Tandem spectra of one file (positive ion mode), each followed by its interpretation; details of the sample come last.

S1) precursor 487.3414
327.2314	1000 [C22H31O2+]
109.1011	760 [C8H13+]
369.2437	562 [C24H33O3+]
469.3339	435
159.1168	392 [C12H15+]
107.0853	392 [C8H11+]
339.2316	339 [C23H31O2+]
121.1010	309 [C9H13+]
195.1383	291 [C12H19O2+]
439.3182	288
177.1273	245 [C12H17O+]
233.1543	216 [C15H21O2+]
215.1444	213
451.3183	208
173.1328	206 [C13H17+]
203.1434	128 [C14H19O+]
187.1483	126 [C14H19+]
487.3414	121 [C30H47O5+ precursor]
Result: Ion formula C30H47O5+; adduct and structure open. (p = 1.00). Retention 230 s.

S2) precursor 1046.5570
439.3578	1000 [C30H47O2+]
127.0390	978 [C6H7O3+]
105.0182	926 [C3H5O4+]
421.3480	605 [C30H45O+]
231.0502	533 [C9H11O7+]
85.0286	522 [C4H5O2+]
189.1647	476 [C14H21+]
109.0289	383 [C6H5O2+]
145.0495	356 [C6H9O4+]
97.0286	232 [C5H5O2+]
87.0078	197 [C3H3O3+]
109.1012	130 [C8H13+]
175.1487	115 [C13H19+]
105.0698	109 [C8H9+]
249.0610	93 [C9H13O8+]
393.0999	92
81.0337	85 [C5H5O+]
95.0856	84 [C7H11+]
Result: Likely formula C51H80O21 ([M+NH4]+, ion C51H84NO21+). (p = 0.99). Retention 252 s.

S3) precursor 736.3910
497.2904	1000 [C30H41O6+]
479.2792	887 [C30H39O5+]
163.0755	511 [C10H11O2+]
385.1998	183 [C23H29O5+]
139.0753	174 [C8H11O2+]
189.1275	132 [C13H17O+]
461.2670	129
135.0805	122 [C9H11O+]
149.0965	115 [C10H13O+]
181.0856	95 [C10H13O3+]
85.0284	54 [C4H5O2+]
175.1112	50 [C12H15O+]
401.2481	50 [C28H33O2+]
113.0961	49 [C7H13O+]
177.0913	49 [C11H13O2+]
95.0490	46 [C6H7O+]
215.1429	45 [C15H19O+]
95.0856	45 [C7H11+]
Result: Likely formula C38H54O13 ([M+NH4]+, ion C38H58NO13+). Likely class: Steroids and steroid derivatives. (p = 0.99). Retention 234 s.

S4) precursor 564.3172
177.0909	1000 [C11H13O2+]
367.2271	816 [C24H31O3+]
325.2158	548 [C22H29O2+]
385.2373	483 [C24H33O4+]
189.1273	333 [C13H17O+]
349.2167	323
307.2052	268 [C22H27O+]
219.1380	248 [C14H19O2+]
149.0963	244 [C10H13O+]
179.1061	165 [C11H15O2+]
145.1013	113 [C11H13+]
137.0962	112 [C9H13O+]
171.1164	81 [C13H15+]
187.1115	76 [C13H15O+]
147.1167	69 [C11H15+]
175.1112	64 [C12H15O+]
343.2249	63
135.0799	60 [C9H11O+]
Result: Likely formula C30H42O9 ([M+NH4]+, ion C30H46NO9+). (p = 0.92). Retention 231 s.

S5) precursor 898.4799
127.0389	1000 [C6H7O3+]
105.0183	830 [C3H5O4+]
85.0285	516 [C4H5O2+]
109.0282	273 [C6H5O2+]
453.3373	266 [C30H45O3+]
371.2605	250 [C27H33N+•]
231.0501	240 [C9H11O7+]
97.0282	224 [C5H5O2+]
319.2275	219 [C20H31O3+]
109.1013	219 [C8H13+]
351.2688	217 [C25H35O+]
217.1589	195 [C15H21O+]
87.0078	194 [C3H3O3+]
145.0493	192 [C6H9O4+]
435.3265	176 [C30H43O2+]
135.1166	166 [C10H15+]
219.1381	161 [C14H19O2+]
249.0605	156 [C9H13O8+]
Result: Ion formula C45H72NO17+; adduct and structure open. (p = 0.92). Retention 230 s.

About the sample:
Organism or sample type: Cucumis melo and Bacillus subtilis
Acquired on: Q Exactive
Preparation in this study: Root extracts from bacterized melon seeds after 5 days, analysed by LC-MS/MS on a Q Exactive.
This injection: time: 5 days; material: seed root; setting: root position: mitad; strain: FZB42
Title: Bacterized roots 3
Keywords: bacterial interactions
